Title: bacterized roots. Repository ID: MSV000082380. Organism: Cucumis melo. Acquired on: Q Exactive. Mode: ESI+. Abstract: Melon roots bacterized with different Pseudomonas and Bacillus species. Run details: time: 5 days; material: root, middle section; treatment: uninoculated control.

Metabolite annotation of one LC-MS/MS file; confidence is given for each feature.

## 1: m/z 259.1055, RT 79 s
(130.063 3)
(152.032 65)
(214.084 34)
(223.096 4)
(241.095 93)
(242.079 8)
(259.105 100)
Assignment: Main product ions: 242.079 C12H13NNaO3+, 241.095 C12H14N2NaO2+, 214.084 C11H13NNaO2+, 152.032 C5H7NNaO3+. Ion C12H16N2NaO3+, likely [M+Na]+ of C12H16N2O3; structure open. Likely class: Carboxylic acids and derivatives.
Candidates for C12H16N2O3 [M+Na]+, with the chance of each: 0.13 2-amino-5-(benzylamino)-5-oxopentanoic acid, NC(CCC(=O)NCc1ccccc1)C(=O)O (in silico); 0.12 2-amino-5-(4-methylanilino)-5-oxopentanoic acid, Cc1ccc(NC(=O)CCC(N)C(=O)O)cc1; 0.75 other

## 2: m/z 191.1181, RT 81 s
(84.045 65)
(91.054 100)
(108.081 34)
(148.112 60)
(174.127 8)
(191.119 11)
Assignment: Peaks explained: 148.112 C10H14N+, 91.054 C7H7+, 84.045 C4H6NO+. Ion C11H15N2O+, likely [M+H]+ of C11H14N2O; structure open.

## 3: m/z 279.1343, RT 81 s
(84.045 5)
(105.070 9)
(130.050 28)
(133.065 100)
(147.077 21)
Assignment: Fragment formulas: 133.065 C9H9O+, 130.050 C5H8NO3+. Ion C14H19N2O4+, likely [M+H]+ of C14H18N2O4; structure open. Likely class: Carboxylic acids and derivatives.
Candidates for C14H18N2O4 [M+H]+, with the chance of each: 0.08 NC(=O)CCC(NCC=Cc1ccc(O)cc1)C(=O)O (in silico); 0.05 NC(CCC(=O)NC1CCOc2ccccc21)C(=O)O (in silico); 0.87 other

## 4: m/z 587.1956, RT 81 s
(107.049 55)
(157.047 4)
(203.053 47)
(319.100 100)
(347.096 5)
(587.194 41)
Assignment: Ion C24H36NaO15+, likely [M+Na]+ of C24H36O15; structure open. Likely class: Fatty Acyls.
Candidates for C24H36O15 [M+Na]+, with the chance of each: 0.45 CC(C)(OC1OC(CO)C(O)C(O)C1O)C(O)C(=O)OCc1ccc(OC2OC(CO)C(O)C(O)C2O)cc1; 0.03 CC(C)(O)C(OC1OC(CO)C(O)C(O)C1O)C(=O)OCc1ccc(OC2OC(CO)C(O)C(O)C2O)cc1 (in silico); 0.52 other

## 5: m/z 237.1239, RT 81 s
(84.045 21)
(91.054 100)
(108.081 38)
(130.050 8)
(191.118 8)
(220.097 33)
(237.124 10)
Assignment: Ion C12H17N2O3+, likely [M+H]+ of C12H16N2O3; structure open. Likely class: Carboxylic acids and derivatives.
Candidates for C12H16N2O3 [M+H]+, with the chance of each: 0.22 2-amino-5-(benzylamino)-5-oxopentanoic acid, NC(CCC(=O)NCc1ccccc1)C(=O)O (in silico); 0.78 other

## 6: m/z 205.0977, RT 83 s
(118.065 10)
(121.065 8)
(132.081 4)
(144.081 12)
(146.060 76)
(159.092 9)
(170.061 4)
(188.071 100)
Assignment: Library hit: Tryptophan; C11H12N2O2; [M+H]+; O=C(O)C(N)Cc1c[nH]c2ccccc12. Could also be O=C(O)CNCc1c[nH]c2ccccc12. (Organoheterocyclic compounds > Indoles and derivatives)

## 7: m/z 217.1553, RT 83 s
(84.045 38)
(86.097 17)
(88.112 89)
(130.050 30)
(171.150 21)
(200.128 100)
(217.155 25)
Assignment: Ion C10H21N2O3+, likely [M+H]+ of C10H20N2O3; structure open. Likely class: Carboxylic acids and derivatives.
Candidates for C10H20N2O3 [M+H]+, with the chance of each: 0.17 2-amino-5-oxo-5-(pentylamino)pentanoic acid, CCCCCNC(=O)CCC(N)C(=O)O; 0.08 CC(C)CCNC(=O)CCC(N)C(=O)O (in silico); 0.05 2-amino-5-(2-methylbutylamino)-5-oxopentanoic acid, CCC(C)CNC(=O)CCC(N)C(=O)O (in silico); 0.70 other

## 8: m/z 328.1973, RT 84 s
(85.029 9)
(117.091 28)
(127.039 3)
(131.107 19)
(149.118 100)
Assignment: Fragments: 149.118 C7H17O3+, 117.091 C6H13O2+. The ion is C13H30NO8+.

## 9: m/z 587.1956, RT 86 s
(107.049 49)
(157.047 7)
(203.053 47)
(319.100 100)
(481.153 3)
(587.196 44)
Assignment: Main product ions: 319.100 C11H20NaO9+, 203.053 C6H12NaO6+, 107.049 C7H7O+. Ion C24H36NaO15+, likely [M+Na]+ of C24H36O15; structure open. Likely class: Fatty Acyls.
Candidates for C24H36O15 [M+Na]+, with the chance of each: 0.45 CC(C)(OC1OC(CO)C(O)C(O)C1O)C(O)C(=O)OCc1ccc(OC2OC(CO)C(O)C(O)C2O)cc1; 0.03 CC(C)(O)C(OC1OC(CO)C(O)C(O)C1O)C(=O)OCc1ccc(OC2OC(CO)C(O)C(O)C2O)cc1 (in silico); 0.52 other

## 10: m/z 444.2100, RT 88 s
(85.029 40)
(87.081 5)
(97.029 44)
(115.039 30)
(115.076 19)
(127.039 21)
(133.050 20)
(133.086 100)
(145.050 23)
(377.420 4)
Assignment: Fragments: 133.086 C6H13O3+, 97.029 C5H5O2+. Ion C17H34NO12+, likely [M+NH4]+ of C17H30O12; structure open. Likely class: Fatty Acyls.

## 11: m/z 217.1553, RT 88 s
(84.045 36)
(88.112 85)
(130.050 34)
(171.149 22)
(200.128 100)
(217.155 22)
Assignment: Ion C10H21N2O3+, likely [M+H]+ of C10H20N2O3; structure open. Likely class: Carboxylic acids and derivatives.
Candidates for C10H20N2O3 [M+H]+, with the chance of each: 0.17 2-amino-5-oxo-5-(pentylamino)pentanoic acid, CCCCCNC(=O)CCC(N)C(=O)O; 0.08 CC(C)CCNC(=O)CCC(N)C(=O)O (in silico); 0.05 2-amino-5-(2-methylbutylamino)-5-oxopentanoic acid, CCC(C)CNC(=O)CCC(N)C(=O)O (in silico); 0.70 other

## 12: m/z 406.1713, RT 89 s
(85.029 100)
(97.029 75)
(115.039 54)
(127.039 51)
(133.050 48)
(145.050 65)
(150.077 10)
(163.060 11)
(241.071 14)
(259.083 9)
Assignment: Ion C17H28NO10+, likely [M+NH4]+ of C17H24O10; structure open.
Candidates for C17H24O10 [M+NH4]+, with the chance of each: 0.43 OC1COC(OCC2OC(Oc3ccccc3)C(O)C(O)C2O)C(O)C1O; 0.22 OCC1OC(OCC2OC(Oc3ccccc3)C(O)C(O)C2O)C(O)C1O; 0.04 OCC1(O)COC(OCC2OC(Oc3ccccc3)C(O)C(O)C2O)C1O; 0.31 other

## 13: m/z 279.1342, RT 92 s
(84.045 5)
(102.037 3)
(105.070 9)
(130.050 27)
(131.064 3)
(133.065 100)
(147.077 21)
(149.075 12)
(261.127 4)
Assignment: Ion C14H19N2O4+, likely [M+H]+ of C14H18N2O4; structure open. Likely class: Carboxylic acids and derivatives.
Candidates for C14H18N2O4 [M+H]+, with the chance of each: 0.08 NC(=O)CCC(NCC=Cc1ccc(O)cc1)C(=O)O (in silico); 0.05 NC(CCC(=O)NC1CCOc2ccccc21)C(=O)O (in silico); 0.87 other

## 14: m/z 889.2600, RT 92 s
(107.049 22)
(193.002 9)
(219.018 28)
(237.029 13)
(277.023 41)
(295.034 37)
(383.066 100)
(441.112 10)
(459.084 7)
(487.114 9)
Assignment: Unknown.

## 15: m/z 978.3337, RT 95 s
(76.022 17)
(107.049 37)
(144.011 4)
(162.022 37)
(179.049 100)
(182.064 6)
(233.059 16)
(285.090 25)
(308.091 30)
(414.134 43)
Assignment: Not annotated.

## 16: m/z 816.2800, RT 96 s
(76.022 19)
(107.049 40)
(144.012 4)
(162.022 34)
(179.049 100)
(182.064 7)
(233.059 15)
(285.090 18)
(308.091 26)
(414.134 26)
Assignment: No annotation.

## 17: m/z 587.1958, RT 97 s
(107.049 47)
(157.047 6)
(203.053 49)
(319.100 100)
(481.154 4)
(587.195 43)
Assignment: Ion C24H36NaO15+, likely [M+Na]+ of C24H36O15; structure open. Likely class: Fatty Acyls.
Candidates for C24H36O15 [M+Na]+, with the chance of each: 0.45 CC(C)(OC1OC(CO)C(O)C(O)C1O)C(O)C(=O)OCc1ccc(OC2OC(CO)C(O)C(O)C2O)cc1; 0.03 CC(C)(O)C(OC1OC(CO)C(O)C(O)C1O)C(=O)OCc1ccc(OC2OC(CO)C(O)C(O)C2O)cc1 (in silico); 0.52 other

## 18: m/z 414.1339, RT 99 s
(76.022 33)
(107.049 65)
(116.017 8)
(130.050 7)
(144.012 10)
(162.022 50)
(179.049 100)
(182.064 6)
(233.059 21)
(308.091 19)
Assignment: The ion is C17H24N3O7S+. Likely class: Carboxylic acids and derivatives.

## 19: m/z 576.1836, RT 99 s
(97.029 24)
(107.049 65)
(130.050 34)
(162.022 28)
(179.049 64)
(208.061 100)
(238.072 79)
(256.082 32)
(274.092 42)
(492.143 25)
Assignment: Ion C23H34N3O12S+, likely [M+H]+ of C23H33N3O12S; structure open. Likely class: Carboxylic acids and derivatives.

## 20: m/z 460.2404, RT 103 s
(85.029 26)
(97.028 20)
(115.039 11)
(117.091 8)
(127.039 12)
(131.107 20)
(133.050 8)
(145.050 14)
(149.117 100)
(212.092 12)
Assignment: Fragments: 212.092 C10H14NO4+, 149.117 C7H17O3+, 145.050 C6H9O4+, 131.107 C7H15O2+, 97.028 C5H5O2+, 85.029 C4H5O2+. Ion C18H38NO12+, likely [M+NH4]+ of C18H34O12; structure open.

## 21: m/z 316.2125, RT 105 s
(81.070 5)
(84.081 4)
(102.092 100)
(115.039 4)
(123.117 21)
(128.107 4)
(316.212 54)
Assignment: Peaks explained: 123.117 C9H15+, 102.092 C5H12NO+. Ion C16H30NO5+, likely [M+H]+ of C16H29NO5; structure open. Likely class: Fatty Acyls.
Candidates for C16H29NO5 [M+H]+, with the chance of each: 0.11 COC(=O)CCC(=O)OCCN1C(C)(C)CC(O)CC1(C)C; 0.03 CC1(C)CC(OC(=O)CCCC(=O)O)CC(C)(C)N1CCO (in silico); 0.03 COC(=O)CCC(=O)OC1CC(C)(C)N(CCO)C(C)(C)C1 (in silico); 0.83 other

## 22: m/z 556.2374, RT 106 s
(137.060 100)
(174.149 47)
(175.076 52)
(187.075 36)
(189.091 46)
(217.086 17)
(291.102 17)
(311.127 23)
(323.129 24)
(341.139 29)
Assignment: Main product ions: 291.102 C19H15O3+, 189.091 C12H13O2+, 187.075 C12H11O2+, 175.076 C11H11O2+, 174.149 C9H20NO2+, 137.060 C8H9O2+. The ion is C26H38NO12+. Likely class: Lignan glycosides.

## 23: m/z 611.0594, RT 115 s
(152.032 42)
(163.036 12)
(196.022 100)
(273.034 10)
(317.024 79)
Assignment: No confident match or formula.

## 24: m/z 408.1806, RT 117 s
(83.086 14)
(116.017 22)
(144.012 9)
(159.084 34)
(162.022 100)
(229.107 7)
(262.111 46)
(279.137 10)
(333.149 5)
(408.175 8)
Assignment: Peaks explained: 279.137 C11H23N2O4S+, 262.111 C11H20NO4S+, 162.022 C5H8NO3S+, 159.084 C8H15OS+, 116.017 C4H6NOS+, 83.086 C6H11+. Ion C16H30N3O7S+, likely [M+H]+ of C16H29N3O7S; structure open. Likely class: Carboxylic acids and derivatives.
Candidates for C16H29N3O7S [M+H]+, with the chance of each: 0.30 CCCC(CCO)SCC(NC(=O)CCC(N)C(=O)O)C(=O)NCC(=O)O; 0.70 other

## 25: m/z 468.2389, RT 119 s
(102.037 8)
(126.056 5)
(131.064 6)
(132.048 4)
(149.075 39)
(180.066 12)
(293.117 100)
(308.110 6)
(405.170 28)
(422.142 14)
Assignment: No confident match or formula.

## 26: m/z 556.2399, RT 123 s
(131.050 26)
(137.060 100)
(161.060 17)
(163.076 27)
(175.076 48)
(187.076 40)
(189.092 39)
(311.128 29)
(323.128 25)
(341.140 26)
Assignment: [M+NH4]+ of C26H34O12; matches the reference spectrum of c1(OC)cc(C2OCC(C(O)c3ccc(O)c(OC)c3)C2CO)ccc1OC1OC(CO)C(O)C(O)C1O. Regioisomers cannot be ruled out by MS2. Class: Lignans, neolignans and related compounds / Lignan glycosides.

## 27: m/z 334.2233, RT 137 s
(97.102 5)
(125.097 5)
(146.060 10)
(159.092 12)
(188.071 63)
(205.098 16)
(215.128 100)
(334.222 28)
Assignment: Not annotated.

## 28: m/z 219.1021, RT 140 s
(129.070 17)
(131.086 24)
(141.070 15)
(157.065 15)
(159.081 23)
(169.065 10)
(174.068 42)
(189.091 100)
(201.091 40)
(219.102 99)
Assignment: Main product ions: 201.091 C13H13O2+, 189.091 C12H13O2+, 159.081 C11H11O+, 157.065 C11H9O+, 131.086 C10H11+, 129.070 C10H9+. The ion is C13H15O3+.

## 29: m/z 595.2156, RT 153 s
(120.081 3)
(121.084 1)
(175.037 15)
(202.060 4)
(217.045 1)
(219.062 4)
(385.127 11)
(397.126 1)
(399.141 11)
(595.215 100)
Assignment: No confident match or formula.

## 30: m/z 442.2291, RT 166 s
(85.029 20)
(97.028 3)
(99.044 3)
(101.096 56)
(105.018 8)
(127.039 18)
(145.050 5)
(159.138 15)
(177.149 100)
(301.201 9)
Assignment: Fragment formulas: 177.149 C9H21O3+, 101.096 C6H13O+. Ion C18H36NO11+, likely [M+NH4]+ of C18H32O11; structure open.
